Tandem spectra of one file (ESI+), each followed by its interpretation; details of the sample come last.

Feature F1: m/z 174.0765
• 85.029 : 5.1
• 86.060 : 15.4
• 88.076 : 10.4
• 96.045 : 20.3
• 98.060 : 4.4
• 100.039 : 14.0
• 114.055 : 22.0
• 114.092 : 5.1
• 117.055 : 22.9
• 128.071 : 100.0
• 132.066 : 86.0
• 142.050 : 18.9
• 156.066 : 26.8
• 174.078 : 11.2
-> Likely formula C7H11NO4 ([M+H]+, ion C7H12NO4+). Confidence 0.82. It comes off at 1.7 min.
Fragment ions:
- m/z 174.078 C7H12NO4+ (precursor)
- m/z 156.066 C7H10NO3+ loss of H2O
- m/z 142.050 C6H8NO3+ loss of CH4O
- m/z 132.066 C5H10NO3+ loss of C2H2O
- m/z 128.071 C6H10NO2+ loss of CH2O2
- m/z 117.055 C5H9O3+ loss of C2H3NO
- m/z 114.055 C5H8NO2+ loss of C2H4O2
- m/z 100.039 C4H6NO2+ loss of C3H6O2
- m/z 98.060 C5H8NO+ loss of C2H4O3
- m/z 96.045 C5H6NO+ loss of C2H6O3
- m/z 88.076 C4H10NO+ loss of C3H2O3
- m/z 86.060 C4H8NO+ loss of C3H4O3
- m/z 85.029 C4H5O2+ loss of C3H7NO2

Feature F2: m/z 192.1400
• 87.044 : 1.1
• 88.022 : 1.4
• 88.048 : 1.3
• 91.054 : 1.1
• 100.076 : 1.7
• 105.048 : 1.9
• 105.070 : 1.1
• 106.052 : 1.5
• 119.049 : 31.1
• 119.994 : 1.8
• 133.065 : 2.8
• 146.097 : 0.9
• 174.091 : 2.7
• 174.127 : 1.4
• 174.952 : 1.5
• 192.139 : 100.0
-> Unknown. It comes off at 1.8 min.

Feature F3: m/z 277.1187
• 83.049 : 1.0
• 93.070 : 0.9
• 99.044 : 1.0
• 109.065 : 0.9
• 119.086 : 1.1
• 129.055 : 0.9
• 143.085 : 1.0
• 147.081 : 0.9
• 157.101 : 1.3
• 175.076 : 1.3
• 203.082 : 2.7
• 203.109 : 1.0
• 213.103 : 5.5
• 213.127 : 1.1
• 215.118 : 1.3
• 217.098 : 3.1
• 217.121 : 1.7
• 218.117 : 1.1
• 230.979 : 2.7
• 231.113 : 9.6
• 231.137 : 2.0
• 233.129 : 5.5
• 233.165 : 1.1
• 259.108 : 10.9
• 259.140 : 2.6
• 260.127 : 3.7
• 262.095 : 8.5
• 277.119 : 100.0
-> Composition C14H17N2O4+; not identified further. Confidence 0.97. It comes off at 1.8 min.
Fragment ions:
- m/z 277.119 C14H17N2O4+ (precursor)
- m/z 262.095 C13H14N2O4+•
- m/z 259.108 C14H15N2O3+ loss of H2O
- m/z 233.129 C13H17N2O2+ loss of CO2
- m/z 231.113 C13H15N2O2+ loss of CH2O2
- m/z 218.117 C13H16NO2+ loss of CHNO2
- m/z 217.098 C12H13N2O2+ loss of C2H4O2
- m/z 215.118 C13H15N2O+ loss of CH2O3
- m/z 213.103 C13H13N2O+ loss of CH2O2 + H2O
- m/z 203.082 C11H11N2O2+ loss of C3H6O2
- m/z 175.076 C11H11O2+
- m/z 157.101 C12H13+
- m/z 147.081 C10H11O+
- m/z 143.085 C11H11+
- m/z 129.055 C6H9O3+
- m/z 119.086 C9H11+
- m/z 109.065 C7H9O+
- m/z 99.044 C5H7O2+
- m/z 93.070 C7H9+
- m/z 83.049 C5H7O+

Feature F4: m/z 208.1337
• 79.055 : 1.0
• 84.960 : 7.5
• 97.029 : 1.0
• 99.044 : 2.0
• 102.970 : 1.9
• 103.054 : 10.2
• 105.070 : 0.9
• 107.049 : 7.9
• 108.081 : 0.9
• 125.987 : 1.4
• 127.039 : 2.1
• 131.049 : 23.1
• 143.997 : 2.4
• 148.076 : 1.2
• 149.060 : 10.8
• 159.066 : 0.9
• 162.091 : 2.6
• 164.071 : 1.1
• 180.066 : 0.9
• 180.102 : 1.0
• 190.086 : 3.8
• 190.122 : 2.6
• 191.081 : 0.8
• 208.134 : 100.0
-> Composition C12H18NO2+; not identified further. Confidence 1.00. It comes off at 2.0 min.
Fragment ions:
- m/z 208.134 C12H18NO2+ (precursor)
- m/z 190.122 C12H16NO+ loss of H2O
- m/z 180.102 C10H14NO2+ loss of C2H4
- m/z 164.071 C9H10NO2+ loss of C3H8
- m/z 162.091 C10H12NO+ loss of C2H6O
- m/z 149.060 C9H9O2+ loss of C3H9N
- m/z 148.076 C9H10NO+ loss of C3H8O
- m/z 131.049 C9H7O+ loss of C3H11NO
- m/z 107.049 C7H7O+
- m/z 103.054 C8H7+
- m/z 99.044 C5H7O2+
- m/z 97.029 C5H5O2+
- m/z 79.055 C6H7+

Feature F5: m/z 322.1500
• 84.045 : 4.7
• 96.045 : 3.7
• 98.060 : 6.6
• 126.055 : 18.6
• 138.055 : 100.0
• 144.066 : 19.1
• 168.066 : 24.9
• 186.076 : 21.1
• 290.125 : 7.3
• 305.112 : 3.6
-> Likely formula C13H23NO8 ([M+H]+, ion C13H24NO8+). Confidence 0.99. It comes off at 2.1 min.
Ranked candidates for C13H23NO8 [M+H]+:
- COC(=O)C(C)OC1C(O)C(CO)OC(OC)C1NC(C)=O 0.30
- CC(=O)NC1C(OCCCCC(=O)O)OC(CO)C(O)C1O 0.03
- other 0.67
Fragment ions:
- m/z 290.125 C12H20NO7+ loss of CH4O
- m/z 186.076 C8H12NO4+
- m/z 168.066 C8H10NO3+
- m/z 144.066 C6H10NO3+
- m/z 138.055 C7H8NO2+
- m/z 126.055 C6H8NO2+
- m/z 98.060 C5H8NO+
- m/z 84.045 C4H6NO+

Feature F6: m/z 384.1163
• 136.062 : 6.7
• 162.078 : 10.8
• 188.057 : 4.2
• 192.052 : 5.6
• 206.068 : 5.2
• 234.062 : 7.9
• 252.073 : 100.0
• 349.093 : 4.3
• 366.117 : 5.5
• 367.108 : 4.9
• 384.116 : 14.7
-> Neutral formula C14H17N5O8 ([M+H]+); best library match S-N6-succinyladenosine, SMILES C(=O)(O)CC(Nc1ncnc2c1ncn2C1OC(CO)C(O)C1O)C(=O)O. It comes off at 2.1 min.
Fragment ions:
- m/z 384.116 C14H18N5O8+ (precursor)
- m/z 252.073 C9H10N5O4+ (*n1cnc2c(NC(CC(=O)O)C(=O)O)ncnc21)
- m/z 206.068 C8H8N5O2+
- m/z 192.052 C7H6N5O2+
- m/z 188.057 C8H6N5O+
- m/z 162.078 C7H8N5+
- m/z 136.062 C5H6N5+ protonated adenine

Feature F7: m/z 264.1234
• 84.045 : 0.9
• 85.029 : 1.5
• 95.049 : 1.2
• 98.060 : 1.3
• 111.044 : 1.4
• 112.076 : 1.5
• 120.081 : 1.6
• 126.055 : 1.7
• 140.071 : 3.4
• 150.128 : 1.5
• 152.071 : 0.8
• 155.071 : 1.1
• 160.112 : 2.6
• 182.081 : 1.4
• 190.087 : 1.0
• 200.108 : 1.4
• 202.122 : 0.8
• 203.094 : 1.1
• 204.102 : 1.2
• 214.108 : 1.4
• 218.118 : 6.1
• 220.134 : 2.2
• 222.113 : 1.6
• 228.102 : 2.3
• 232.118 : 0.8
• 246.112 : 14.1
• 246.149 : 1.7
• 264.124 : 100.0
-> Composition C14H18NO4+; not identified further. Confidence 1.00. It comes off at 2.1 min.
Fragment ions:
- m/z 264.124 C14H18NO4+ (precursor)
- m/z 246.112 C14H16NO3+ loss of H2O
- m/z 228.102 C14H14NO2+ loss of 2 H2O
- m/z 222.113 C12H16NO3+ loss of C2H2O
- m/z 220.134 C13H18NO2+ loss of CO2
- m/z 218.118 C13H16NO2+ loss of CH2O2
- m/z 214.108 C10H16NO4+ loss of C4H2
- m/z 204.102 C12H14NO2+ loss of C2H4O2
- m/z 202.122 C13H16NO+ loss of CH2O3
- m/z 200.108 C13H14NO+ loss of CH2O2 + H2O
- m/z 190.087 C11H12NO2+ loss of C3H6O2
- m/z 182.081 C9H12NO3+ loss of C5H6O
- m/z 160.112 C11H14N+
- m/z 155.071 C8H11O3+
- m/z 152.071 C8H10NO2+
- m/z 150.128 C10H16N+
- m/z 140.071 C7H10NO2+
- m/z 126.055 C6H8NO2+
- m/z 120.081 C8H10N+
- m/z 112.076 C6H10NO+
- m/z 111.044 C6H7O2+
- m/z 98.060 C5H8NO+
- m/z 95.049 C6H7O+
- m/z 85.029 C4H5O2+
- m/z 84.045 C4H6NO+

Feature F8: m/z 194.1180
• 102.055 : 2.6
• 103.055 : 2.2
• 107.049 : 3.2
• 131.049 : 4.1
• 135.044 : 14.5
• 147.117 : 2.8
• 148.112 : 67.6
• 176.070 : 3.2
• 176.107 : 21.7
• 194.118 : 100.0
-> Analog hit: a known compound | CCNC(Cc1ccc(O)c(O)c1)C(=O)O | [M+H]+ | delta -31.9898 | -O2. Ion C11H16NO2+, neutral C11H15NO2. The link is tentative. It comes off at 2.1 min.
Fragment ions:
- m/z 194.118 C11H16NO2+ (precursor)
- m/z 176.107 C11H14NO+ loss of H2O
- m/z 148.112 C10H14N+ loss of CH2O2
- m/z 135.044 C8H7O2+ loss of C3H9N
- m/z 131.049 C9H7O+ loss of C2H9NO
- m/z 107.049 C7H7O+ loss of C4H9NO
- m/z 103.055 C8H7+ loss of C3H9NO2
- m/z 102.055 C4H8NO2+ loss of C7H8

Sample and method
Source given for the study: environmental samples
Mass spectrometer: Q Exactive
Preparation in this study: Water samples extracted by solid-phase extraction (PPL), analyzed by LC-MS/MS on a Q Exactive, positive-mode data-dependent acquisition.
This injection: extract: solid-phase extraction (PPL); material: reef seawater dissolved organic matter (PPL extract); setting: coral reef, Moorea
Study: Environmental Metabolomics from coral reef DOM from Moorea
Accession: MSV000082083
